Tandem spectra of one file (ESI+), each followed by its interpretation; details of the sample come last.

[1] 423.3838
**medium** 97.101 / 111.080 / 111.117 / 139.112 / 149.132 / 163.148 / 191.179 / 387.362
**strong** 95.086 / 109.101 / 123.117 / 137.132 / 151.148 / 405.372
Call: The ion is C27H51O3+. Confidence 0.93. Observed at 25.1 min.
Assigned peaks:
  95.086 C7H11+
  97.101 C7H13+
  109.101 C8H13+
  111.080 C7H11O+
  111.117 C8H15+
  123.117 C9H15+
  137.132 C10H17+
  139.112 C9H15O+
  149.132 C11H17+
  151.148 C11H19+
  163.148 C12H19+
  191.179 C14H23+
  387.362 C27H47O+ loss of 2 H2O
  405.372 C27H49O2+ loss of H2O

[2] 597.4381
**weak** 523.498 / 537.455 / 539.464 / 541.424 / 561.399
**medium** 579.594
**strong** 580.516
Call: Not annotated. Observed at 25.5 min.

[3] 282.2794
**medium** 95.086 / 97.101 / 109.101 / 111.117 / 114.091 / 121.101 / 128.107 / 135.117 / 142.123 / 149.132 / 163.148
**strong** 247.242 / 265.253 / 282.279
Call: C18H35NO, seen as [M+H]+: FA 18:1 amide. The chain is known only by its carbons and double bonds. Observed at 25.5 min.
Assigned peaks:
  95.086 C7H11+
  97.101 C7H13+
  109.101 C8H13+
  111.117 C8H15+
  114.091 C6H12NO+
  121.101 C9H13+
  128.107 C7H14NO+
  135.117 C10H15+
  142.123 C8H16NO+
  149.132 C11H17+
  247.242 C18H31+ loss of H2O + NH3
  265.253 C18H33O+ loss of NH3
  282.279 C18H36NO+ (precursor)

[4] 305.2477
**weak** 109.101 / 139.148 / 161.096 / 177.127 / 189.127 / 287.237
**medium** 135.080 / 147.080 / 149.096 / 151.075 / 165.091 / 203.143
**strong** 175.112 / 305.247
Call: Ion C20H33O2+, likely [M+H]+ of C20H32O2; structure open. Confidence 0.97. Observed at 26.5 min.
Assigned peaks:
  109.101 C8H13+
  135.080 C9H11O+
  139.148 C10H19+
  147.080 C10H11O+
  149.096 C10H13O+
  151.075 C9H11O2+
  161.096 C11H13O+
  165.091 C10H13O2+
  175.112 C12H15O+
  177.127 C12H17O+
  189.127 C13H17O+
  203.143 C14H19O+
  287.237 C20H31O+ loss of H2O
  305.247 C20H33O2+ (precursor)

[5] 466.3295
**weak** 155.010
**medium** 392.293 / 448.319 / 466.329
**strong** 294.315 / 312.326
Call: Ion C23H49NO6P+, likely [M+H]+ of C23H48NO6P; structure open. Confidence 0.98. Observed at 26.6 min.
Assigned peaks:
  155.010 C3H8O5P+
  294.315 C20H40N+
  312.326 C20H42NO+
  392.293 C20H43NO4P+ loss of C3H6O2
  448.319 C23H47NO5P+ loss of H2O
  466.329 C23H49NO6P+ (precursor)

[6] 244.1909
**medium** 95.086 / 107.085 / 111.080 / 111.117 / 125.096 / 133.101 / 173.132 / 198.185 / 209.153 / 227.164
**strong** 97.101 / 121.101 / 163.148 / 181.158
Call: The ion is C13H26NO3+. Confidence 1.00. Observed at 26.7 min.
Assigned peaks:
  95.086 C7H11+
  97.101 C7H13+
  107.085 C8H11+
  111.080 C7H11O+
  111.117 C8H15+
  121.101 C9H13+
  125.096 C8H13O+
  133.101 C10H13+
  163.148 C12H19+ loss of CH7NO3
  173.132 C13H17+ loss of H9NO3
  181.158 C12H21O+ loss of CH5NO2
  198.185 C12H24NO+ loss of CH2O2
  209.153 C13H21O2+ loss of H2O + NH3
  227.164 C13H23O3+ loss of NH3

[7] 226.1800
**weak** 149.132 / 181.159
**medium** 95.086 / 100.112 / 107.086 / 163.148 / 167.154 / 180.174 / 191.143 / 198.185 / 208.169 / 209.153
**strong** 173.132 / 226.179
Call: The ion is C13H24NO2+. Confidence 1.00. Observed at 26.9 min.
Assigned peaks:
  95.086 C7H11+
  100.112 C6H14N+
  107.086 C8H11+
  149.132 C11H17+ loss of C2H7NO2
  163.148 C12H19+ loss of CH5NO2
  173.132 C13H17+ loss of 2 H2O + NH3
  180.174 C12H22N+ loss of CH2O2
  181.159 C12H21O+ loss of CH3NO
  191.143 C13H19O+ loss of H2O + NH3
  198.185 C12H24NO+ loss of CO
  208.169 C13H22NO+ loss of H2O
  209.153 C13H21O2+ loss of NH3
  226.179 C13H24NO2+ (precursor)

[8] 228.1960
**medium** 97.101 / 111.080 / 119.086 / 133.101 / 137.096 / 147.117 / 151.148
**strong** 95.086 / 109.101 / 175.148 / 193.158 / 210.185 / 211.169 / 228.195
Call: The ion is C13H26NO2+. Confidence 1.00. Observed at 27.9 min.
Assigned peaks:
  95.086 C7H11+
  97.101 C7H13+
  109.101 C8H13+
  111.080 C7H11O+
  119.086 C9H11+
  133.101 C10H13+ loss of C3H13NO2
  147.117 C11H15+ loss of C2H11NO2
  151.148 C11H19+ loss of C2H7NO2
  175.148 C13H19+ loss of 2 H2O + NH3
  193.158 C13H21O+ loss of H2O + NH3
  210.185 C13H24NO+ loss of H2O
  211.169 C13H23O2+ loss of NH3
  228.195 C13H26NO2+ (precursor)

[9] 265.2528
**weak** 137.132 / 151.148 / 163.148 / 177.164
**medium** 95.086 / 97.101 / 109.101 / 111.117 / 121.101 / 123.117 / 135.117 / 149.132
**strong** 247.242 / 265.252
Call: The ion is C18H33O+. Confidence 1.00. Observed at 28.3 min.
Assigned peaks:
  95.086 C7H11+
  97.101 C7H13+
  109.101 C8H13+
  111.117 C8H15+
  121.101 C9H13+
  123.117 C9H15+
  135.117 C10H15+
  137.132 C10H17+
  149.132 C11H17+
  151.148 C11H19+
  163.148 C12H19+
  177.164 C13H21+ loss of C5H12O
  247.242 C18H31+ loss of H2O
  265.252 C18H33O+ (precursor)

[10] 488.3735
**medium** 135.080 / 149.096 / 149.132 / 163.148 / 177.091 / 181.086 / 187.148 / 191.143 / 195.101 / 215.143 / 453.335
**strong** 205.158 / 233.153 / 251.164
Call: Ion C30H50NO4+, likely [M+NH4]+ of C30H46O4; structure open. Confidence 0.97. Observed at 30.4 min.
Assigned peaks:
  135.080 C9H11O+
  149.096 C10H13O+
  149.132 C11H17+
  163.148 C12H19+
  177.091 C11H13O2+
  181.086 C10H13O3+
  187.148 C14H19+
  191.143 C13H19O+
  195.101 C11H15O3+
  205.158 C14H21O+
  215.143 C15H19O+
  233.153 C15H21O2+
  251.164 C15H23O3+
  453.335 C30H45O3+ loss of H2O + NH3

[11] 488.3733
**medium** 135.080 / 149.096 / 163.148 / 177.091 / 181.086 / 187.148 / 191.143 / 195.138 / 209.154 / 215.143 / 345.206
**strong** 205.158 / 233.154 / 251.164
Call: Ion C30H50NO4+, likely [M+NH4]+ of C30H46O4; structure open. Confidence 0.98. Observed at 31.4 min.
Assigned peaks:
  135.080 C9H11O+
  149.096 C10H13O+
  163.148 C12H19+
  177.091 C11H13O2+
  181.086 C10H13O3+
  187.148 C14H19+
  191.143 C13H19O+
  195.138 C12H19O2+
  205.158 C14H21O+
  209.154 C13H21O2+
  215.143 C15H19O+
  233.154 C15H21O2+
  251.164 C15H23O3+
  345.206 C21H29O4+

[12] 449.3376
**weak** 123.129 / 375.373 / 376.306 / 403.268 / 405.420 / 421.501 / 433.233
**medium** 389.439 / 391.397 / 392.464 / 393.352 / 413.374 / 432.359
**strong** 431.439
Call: No confident match or formula. Observed at 32.0 min.

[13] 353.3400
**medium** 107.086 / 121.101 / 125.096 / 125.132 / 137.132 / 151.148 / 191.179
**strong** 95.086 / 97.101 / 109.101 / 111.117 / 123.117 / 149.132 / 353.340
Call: Ion C23H45O2+, likely [M+H]+ of C23H44O2; structure open. Confidence 0.92. Observed at 32.9 min.
Assigned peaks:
  95.086 C7H11+
  97.101 C7H13+
  107.086 C8H11+
  109.101 C8H13+
  111.117 C8H15+
  121.101 C9H13+
  123.117 C9H15+
  125.096 C8H13O+
  125.132 C9H17+
  137.132 C10H17+
  149.132 C11H17+
  151.148 C11H19+
  191.179 C14H23+
  353.340 C23H45O2+ (precursor)

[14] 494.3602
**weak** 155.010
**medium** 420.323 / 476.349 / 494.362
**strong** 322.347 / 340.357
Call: [M+H]+ of LPE O-20:1, C25H52NO6P. Confidence 0.91. Observed at 33.1 min.
Assigned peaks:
  155.010 C3H8O5P+
  322.347 C22H44N+
  340.357 C22H46NO+
  420.323 C22H47NO4P+ loss of C3H6O2
  476.349 C25H51NO5P+ loss of H2O
  494.362 C25H53NO6P+ (precursor)

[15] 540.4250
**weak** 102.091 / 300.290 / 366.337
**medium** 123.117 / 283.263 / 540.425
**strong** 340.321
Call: Ion C31H58NO6+, likely [M+H]+ of C31H57NO6; structure open. Confidence 0.92. Observed at 33.4 min.
Chance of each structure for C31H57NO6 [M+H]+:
  0.22 CCCCCCCCCCCCCCCC(=O)OCCN1C(C)(C)CC(OC(=O)CCC(=O)O)CC1(C)C (in silico)
  0.78 none of these
Assigned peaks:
  123.117 C9H15+
  283.263 C18H35O2+
  300.290 C18H38NO2+
  340.321 C21H42NO2+
  366.337 C23H44NO2+
  540.425 C31H58NO6+ (precursor)

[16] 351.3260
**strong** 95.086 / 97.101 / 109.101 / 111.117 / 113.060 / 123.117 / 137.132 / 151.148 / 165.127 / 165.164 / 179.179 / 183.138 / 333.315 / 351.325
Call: The ion is C23H43O2+. Confidence 0.98. Observed at 33.9 min.
Assigned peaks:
  95.086 C7H11+
  97.101 C7H13+
  109.101 C8H13+
  111.117 C8H15+
  113.060 C6H9O2+
  123.117 C9H15+
  137.132 C10H17+
  151.148 C11H19+
  165.127 C11H17O+
  165.164 C12H21+
  179.179 C13H23+
  183.138 C11H19O2+
  333.315 C23H41O+ loss of H2O
  351.325 C23H43O2+ (precursor)

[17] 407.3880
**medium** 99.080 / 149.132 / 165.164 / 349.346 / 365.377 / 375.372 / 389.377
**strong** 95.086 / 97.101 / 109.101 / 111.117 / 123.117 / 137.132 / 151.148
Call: Ion C27H51O2+, likely [M+H]+ of C27H50O2; structure open. Confidence 0.91. Observed at 34.4 min.
Assigned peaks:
  95.086 C7H11+
  97.101 C7H13+
  99.080 C6H11O+
  109.101 C8H13+
  111.117 C8H15+
  123.117 C9H15+
  137.132 C10H17+
  149.132 C11H17+
  151.148 C11H19+
  165.164 C12H21+
  349.346 C24H45O+ loss of C3H6O
  365.377 C25H49O+ loss of C2H2O
  389.377 C27H49O+ loss of H2O

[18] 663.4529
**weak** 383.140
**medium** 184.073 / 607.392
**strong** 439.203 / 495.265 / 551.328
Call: [M+H]+ of Tris(2,4-di-tert-butylphenyl)phosphate (C42H63O4P); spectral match. CC(C)(C)c1ccc(OP(=O)(Oc2ccc(C(C)(C)C)cc2C(C)(C)C)Oc2ccc(C(C)(C)C)cc2C(C)(C)C)c(C(C)(C)C)c1. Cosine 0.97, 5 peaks. Observed at 34.5 min.
Assigned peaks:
  383.140 C22H24O4P+
  439.203 C26H32O4P+
  495.265 C30H40O4P+
  551.328 C34H48O4P+
  607.392 C38H56O4P+ loss of C4H8

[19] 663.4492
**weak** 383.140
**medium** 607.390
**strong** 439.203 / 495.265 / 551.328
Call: C42H63O4P, seen as [M+H]+. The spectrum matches Tris(2,4-di-tert-butylphenyl)phosphate, CC(C)(C)c1ccc(OP(=O)(Oc2ccc(C(C)(C)C)cc2C(C)(C)C)Oc2ccc(C(C)(C)C)cc2C(C)(C)C)c(C(C)(C)C)c1 (MSI level 2). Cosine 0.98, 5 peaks. Observed at 35.4 min.
Assigned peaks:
  383.140 C22H24O4P+
  439.203 C26H32O4P+
  495.265 C30H40O4P+
  551.328 C34H48O4P+
  607.390 C38H56O4P+ loss of C4H8

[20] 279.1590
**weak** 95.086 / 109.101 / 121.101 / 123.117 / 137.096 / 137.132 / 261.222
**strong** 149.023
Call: Level 3: C16H22O4 | [M+H]+ | Dibutyl phthalate or isomer | CCCCOC(=O)c1ccccc1C(=O)OCCCC. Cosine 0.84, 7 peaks. Observed at 36.2 min.
Assigned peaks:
  95.086 C7H11+
  109.101 C8H13+
  121.101 C9H13+
  123.117 C9H15+
  137.096 C9H13O+
  137.132 C10H17+
  149.023 C8H5O3+

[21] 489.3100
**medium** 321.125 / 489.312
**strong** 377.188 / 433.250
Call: Ion C29H46O4P+, likely [M+H]+ of C29H45O4P; structure open. Confidence 0.92. Observed at 37.4 min.
Chance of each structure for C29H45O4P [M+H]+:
  0.24 bis(2,4-ditert-butylphenyl) methyl phosphate, COP(=O)(Oc1ccc(C(C)(C)C)cc1C(C)(C)C)Oc1ccc(C(C)(C)C)cc1C(C)(C)C
  0.76 none of these
Assigned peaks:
  321.125 C17H22O4P+
  377.188 C21H30O4P+
  433.250 C25H38O4P+ loss of C4H8
  489.312 C29H46O4P+ (precursor)

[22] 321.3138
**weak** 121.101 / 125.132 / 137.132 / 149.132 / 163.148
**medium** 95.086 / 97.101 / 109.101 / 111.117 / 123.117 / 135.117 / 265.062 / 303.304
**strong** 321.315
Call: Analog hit: Lactobacillic acid | CCCCCCC1CC1CCCCCCCCCC(=O)O | [M+H-H2O]+ | delta +42.0470 | +C3H6. That gives C22H41O+. Observed at 37.4 min.
Assigned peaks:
  95.086 C7H11+
  97.101 C7H13+
  109.101 C8H13+
  111.117 C8H15+
  121.101 C9H13+
  123.117 C9H15+
  125.132 C9H17+
  135.117 C10H15+
  137.132 C10H17+
  149.132 C11H17+
  163.148 C12H19+
  303.304 C22H39+ loss of H2O
  321.315 C22H41O+ (precursor)

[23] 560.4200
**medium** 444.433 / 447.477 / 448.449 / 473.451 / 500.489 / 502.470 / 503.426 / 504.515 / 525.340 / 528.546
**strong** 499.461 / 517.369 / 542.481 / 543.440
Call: No confident match or formula. Observed at 37.7 min.

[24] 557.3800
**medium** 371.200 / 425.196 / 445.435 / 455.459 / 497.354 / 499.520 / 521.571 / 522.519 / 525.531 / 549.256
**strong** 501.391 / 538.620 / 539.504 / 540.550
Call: Unassigned. Observed at 39.3 min.

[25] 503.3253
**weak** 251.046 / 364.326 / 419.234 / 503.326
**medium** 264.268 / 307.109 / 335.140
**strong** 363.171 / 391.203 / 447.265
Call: Ion C30H48O4P+, likely [M+H]+ of C30H47O4P; structure open. Confidence 0.93. Observed at 41.1 min.
Assigned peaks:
  307.109 C16H20O4P+
  335.140 C18H24O4P+
  363.171 C20H28O4P+
  391.203 C22H32O4P+
  419.234 C24H36O4P+ loss of C6H12
  447.265 C26H40O4P+ loss of C4H8
  503.326 C30H48O4P+ (precursor)

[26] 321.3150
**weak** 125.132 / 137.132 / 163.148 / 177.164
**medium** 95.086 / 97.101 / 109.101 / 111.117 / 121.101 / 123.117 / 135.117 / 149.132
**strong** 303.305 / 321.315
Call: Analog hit: Lactobacillic acid | CCCCCCC1CC1CCCCCCCCCC(=O)O | [M+H-H2O]+ | delta +42.0470 | +C3H6. Ion formula C22H41O+. Observed at 41.9 min.
Assigned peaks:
  95.086 C7H11+
  97.101 C7H13+
  109.101 C8H13+
  111.117 C8H15+
  121.101 C9H13+
  123.117 C9H15+
  125.132 C9H17+
  135.117 C10H15+
  137.132 C10H17+
  149.132 C11H17+
  163.148 C12H19+
  177.164 C13H21+
  303.305 C22H39+ loss of H2O
  321.315 C22H41O+ (precursor)

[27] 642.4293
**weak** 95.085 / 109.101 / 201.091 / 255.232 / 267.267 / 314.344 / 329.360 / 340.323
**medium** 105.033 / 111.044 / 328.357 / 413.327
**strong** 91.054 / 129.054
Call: Ion C38H60NO7+, likely [M+NH4]+ of C38H56O7; structure open. Confidence 0.95. Observed at 43.3 min.
Chance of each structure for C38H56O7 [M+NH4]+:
  0.07 CCCCCCCCCCCCCCCCCC(=O)OCC(O)C1OC(c2ccccc2)OC2COC(c3ccccc3)OC21
  0.04 CC(C)CCCCCCCCCCCCCCC(=O)OCC(O)C1OC(c2ccccc2)OC2COC(c3ccccc3)OC21
  0.89 none of these
Assigned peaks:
  91.054 C7H7+
  95.085 C7H11+
  105.033 C7H5O+
  111.044 C6H7O2+
  129.054 C6H9O3+
  267.267 C18H35O+
  328.357 C21H46NO+
  340.323 C21H42NO2+
  413.327 C24H45O5+

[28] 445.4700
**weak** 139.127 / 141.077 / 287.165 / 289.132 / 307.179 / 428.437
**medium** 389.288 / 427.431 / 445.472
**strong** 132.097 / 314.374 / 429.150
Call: Unknown. Observed at 44.3 min.

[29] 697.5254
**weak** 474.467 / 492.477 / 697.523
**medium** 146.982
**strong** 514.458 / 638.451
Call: [M+Na]+ of SM 32:1;O2, C37H75N2O6P. Confidence 0.97. Observed at 44.5 min.
Assigned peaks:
  146.982 C2H5NaO4P+
  638.451 C34H66NNaO6P+ loss of C3H9N
  697.523 C37H75N2NaO6P+ (precursor)

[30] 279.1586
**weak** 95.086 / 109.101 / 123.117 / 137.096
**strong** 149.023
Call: Formula C16H22O4, ion [M+H]+. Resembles Dibutyl phthalate (c1(C(=O)OCCCC)ccccc1C(=O)OCCCC) but not peak for peak; possibly an isomer. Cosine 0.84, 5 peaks. Observed at 44.6 min.
Assigned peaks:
  95.086 C7H11+
  109.101 C8H13+
  123.117 C9H15+
  137.096 C9H13O+
  149.023 C8H5O3+

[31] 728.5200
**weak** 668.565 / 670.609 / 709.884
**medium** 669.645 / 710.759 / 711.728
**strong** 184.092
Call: Unknown. Observed at 45.0 min.

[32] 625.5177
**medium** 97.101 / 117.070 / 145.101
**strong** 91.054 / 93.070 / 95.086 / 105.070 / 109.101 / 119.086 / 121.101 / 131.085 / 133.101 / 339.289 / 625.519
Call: Ion C41H69O4+, likely [M+H-H2O]+ of C41H70O5; structure open. Confidence 0.98. Observed at 45.4 min.
Assigned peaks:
  91.054 C7H7+
  93.070 C7H9+
  95.086 C7H11+
  97.101 C7H13+
  105.070 C8H9+
  109.101 C8H13+
  117.070 C9H9+
  119.086 C9H11+
  121.101 C9H13+
  131.085 C10H11+
  133.101 C10H13+
  145.101 C11H13+
  339.289 C21H39O3+
  625.519 C41H69O4+ (precursor)

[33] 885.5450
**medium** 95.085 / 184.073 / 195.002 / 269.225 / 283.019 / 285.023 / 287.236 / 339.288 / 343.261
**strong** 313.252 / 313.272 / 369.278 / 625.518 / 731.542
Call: Ion C47H82O13P+, likely [M+H]+ of C47H81O13P; structure open. Confidence 0.95. Observed at 45.5 min.
Assigned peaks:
  95.085 C7H11+
  269.225 C20H29+
  283.019 C8H12O9P+
  287.236 C20H31O+
  313.252 C22H33O+
  313.272 C19H37O3+
  339.288 C21H39O3+
  343.261 C23H35O2+

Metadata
Species: Homo sapiens
MS platform: LTQ Orbitrap Velos
Preparation in this study: MPLEx chloroform/methanol extraction of cells, lipid (organic) phase dried; LC-MS/MS lipidomics in positive mode on a C18 HSS T3 column, LTQ Orbitrap Velos.
Study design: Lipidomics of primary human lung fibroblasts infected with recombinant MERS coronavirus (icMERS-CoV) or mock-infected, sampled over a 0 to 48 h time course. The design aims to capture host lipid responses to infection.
Sample metadata: time: 24 h; treatment: mock infection (control); method: lipidomics LC-MS/MS, HSST3 column, positive mode; material: primary lung fibroblasts
Study: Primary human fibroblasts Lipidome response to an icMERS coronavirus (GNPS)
